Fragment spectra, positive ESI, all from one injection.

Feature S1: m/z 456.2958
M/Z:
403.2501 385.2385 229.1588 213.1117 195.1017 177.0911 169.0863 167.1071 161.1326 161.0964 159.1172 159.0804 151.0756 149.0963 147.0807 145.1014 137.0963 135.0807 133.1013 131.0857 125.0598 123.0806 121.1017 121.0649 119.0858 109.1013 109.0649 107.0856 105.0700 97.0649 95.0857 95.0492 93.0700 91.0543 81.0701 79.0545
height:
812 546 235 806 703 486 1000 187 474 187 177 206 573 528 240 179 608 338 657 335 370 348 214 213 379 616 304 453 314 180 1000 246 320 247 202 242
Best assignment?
Ion C24H42NO7+, likely [M+NH4]+ of C24H38O7; structure open. RT = 517 s.
Fragment ions: 79.0545 C6H7+; 81.0701 C6H9+; 91.0543 C7H7+; 93.0700 C7H9+; 95.0492 C6H7O+; 95.0857 C7H11+; 97.0649 C6H9O+; 105.0700 C8H9+; 107.0856 C8H11+; 109.0649 C7H9O+; 109.1013 C8H13+; 119.0858 C9H11+; 121.0649 C8H9O+; 121.1017 C9H13+; 123.0806 C8H11O+; 125.0598 C7H9O2+; 131.0857 C10H11+; 133.1013 C10H13+; 135.0807 C9H11O+; 137.0963 C9H13O+; 145.1014 C11H13+; 147.0807 C10H11O+; 149.0963 C10H13O+; 151.0756 C9H11O2+; 159.0804 C11H11O+; 159.1172 C12H15+; 161.0964 C11H13O+; 161.1326 C12H17+; 167.1071 C10H15O2+; 169.0863 C9H13O3+; 177.0911 C11H13O2+; 195.1017 C11H15O3+; 213.1117 C11H17O4+; 229.1588 C16H21O+; 385.2385 C24H33O4+

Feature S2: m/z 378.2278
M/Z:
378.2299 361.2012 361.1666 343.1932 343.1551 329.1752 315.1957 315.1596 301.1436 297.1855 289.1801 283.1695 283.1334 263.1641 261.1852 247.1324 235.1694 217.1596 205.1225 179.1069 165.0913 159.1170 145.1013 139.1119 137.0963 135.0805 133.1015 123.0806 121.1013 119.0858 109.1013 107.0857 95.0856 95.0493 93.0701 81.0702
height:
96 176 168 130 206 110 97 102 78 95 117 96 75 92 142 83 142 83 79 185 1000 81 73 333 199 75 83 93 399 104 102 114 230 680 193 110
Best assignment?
Ion C21H32NO5+, likely [M+NH4]+ of C21H28O5; structure open. RT = 519 s.
Fragment ions: 81.0702 C6H9+; 93.0701 C7H9+; 95.0493 C6H7O+; 95.0856 C7H11+; 107.0857 C8H11+; 109.1013 C8H13+; 119.0858 C9H11+; 121.1013 C9H13+; 123.0806 C8H11O+; 133.1015 C10H13+; 135.0805 C9H11O+; 137.0963 C9H13O+; 139.1119 C9H15O+; 145.1013 C11H13+; 159.1170 C12H15+; 165.0913 C10H13O2+; 179.1069 C11H15O2+; 205.1225 C13H17O2+; 217.1596 C15H21O+; 235.1694 C15H23O2+; 247.1324 C15H19O3+; 261.1852 C17H25O2+; 263.1641 C16H23O3+; 283.1334 C18H19O3+; 283.1695 C19H23O2+; 289.1801 C18H25O3+; 297.1855 C20H25O2+; 301.1436 C18H21O4+; 315.1596 C19H23O4+; 315.1957 C20H27O3+; 329.1752 C20H25O4+; 361.2012 C21H29O5+; 378.2299 C21H32NO5+ precursor

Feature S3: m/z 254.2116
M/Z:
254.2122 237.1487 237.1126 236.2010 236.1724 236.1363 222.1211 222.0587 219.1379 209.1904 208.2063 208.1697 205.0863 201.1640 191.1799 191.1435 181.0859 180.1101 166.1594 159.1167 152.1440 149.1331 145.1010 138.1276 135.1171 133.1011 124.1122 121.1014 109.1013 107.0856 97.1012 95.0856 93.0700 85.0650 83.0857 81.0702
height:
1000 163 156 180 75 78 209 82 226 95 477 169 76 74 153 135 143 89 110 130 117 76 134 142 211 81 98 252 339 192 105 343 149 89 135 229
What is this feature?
The ion is C15H28NO2+. RT = 519 s.
Fragment ions: 81.0702 C6H9+; 83.0857 C6H11+; 85.0650 C5H9O+; 93.0700 C7H9+; 95.0856 C7H11+; 97.1012 C7H13+; 107.0856 C8H11+; 109.1013 C8H13+; 121.1014 C9H13+; 133.1011 C10H13+; 135.1171 C10H15+; 149.1331 C11H17+; 152.1440 C10H18N+; 159.1167 C12H15+; 166.1594 C11H20N+; 191.1435 C13H19O+; 191.1799 C14H23+; 201.1640 C15H21+; 208.1697 C13H22NO+; 208.2063 C14H26N+; 209.1904 C14H25O+; 236.2010 C15H26NO+; 254.2122 C15H28NO2+ precursor

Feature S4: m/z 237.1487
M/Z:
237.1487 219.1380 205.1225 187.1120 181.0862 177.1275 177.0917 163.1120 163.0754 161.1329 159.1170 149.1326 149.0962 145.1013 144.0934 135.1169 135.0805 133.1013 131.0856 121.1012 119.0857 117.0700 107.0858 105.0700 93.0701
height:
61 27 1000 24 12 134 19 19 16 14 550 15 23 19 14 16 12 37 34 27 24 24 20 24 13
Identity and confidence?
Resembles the [M+H]+ spectrum of Methyl jasmonate (CCC=CCC1C(=O)CCC1CC(=O)OC, m/z 225.1485); the precursor differs by +C. Likely C14H20O3, observed as [M+H]+. The link is tentative. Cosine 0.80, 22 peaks. RT = 520 s.
Fragment ions: 93.0701 C7H9+; 105.0700 C8H9+; 107.0858 C8H11+; 117.0700 C9H9+; 119.0857 C9H11+; 121.1012 C9H13+; 131.0856 C10H11+; 133.1013 C10H13+; 135.0805 C9H11O+; 135.1169 C10H15+; 145.1013 C11H13+; 149.0962 C10H13O+; 149.1326 C11H17+; 159.1170 C12H15+; 161.1329 C12H17+; 163.0754 C10H11O2+; 163.1120 C11H15O+; 177.0917 C11H13O2+; 177.1275 C12H17O+; 181.0862 C10H13O3+; 187.1120 C13H15O+; 205.1225 C13H17O2+; 219.1380 C14H19O2+; 237.1487 C14H21O3+ precursor

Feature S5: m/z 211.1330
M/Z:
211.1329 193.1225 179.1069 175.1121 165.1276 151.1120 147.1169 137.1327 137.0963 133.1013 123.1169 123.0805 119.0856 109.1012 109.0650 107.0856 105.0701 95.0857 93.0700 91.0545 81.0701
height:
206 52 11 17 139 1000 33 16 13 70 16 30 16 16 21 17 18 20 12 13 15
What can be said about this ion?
Ion C12H19O3+, likely [M+H]+ of C12H18O3; structure open. RT = 521 s.
Fragment ions: 133.1013 C10H13+; 151.1120 C10H15O+; 165.1276 C11H17O+; 193.1225 C12H17O2+; 211.1329 C12H19O3+ precursor
Ranked candidates for C12H18O3 [M+H]+: Jasmonic acid, CCC=CCC1C(=O)CCC1CC(=O)O 21%; CCCc1oc(CCC(=O)O)c(C)c1C (in silico) 9%; not listed 70%

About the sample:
Source given for the study: Ocean Environmental Samples
MS platform: Q Exactive
Sample metadata: method: Q Exactive
Dataset: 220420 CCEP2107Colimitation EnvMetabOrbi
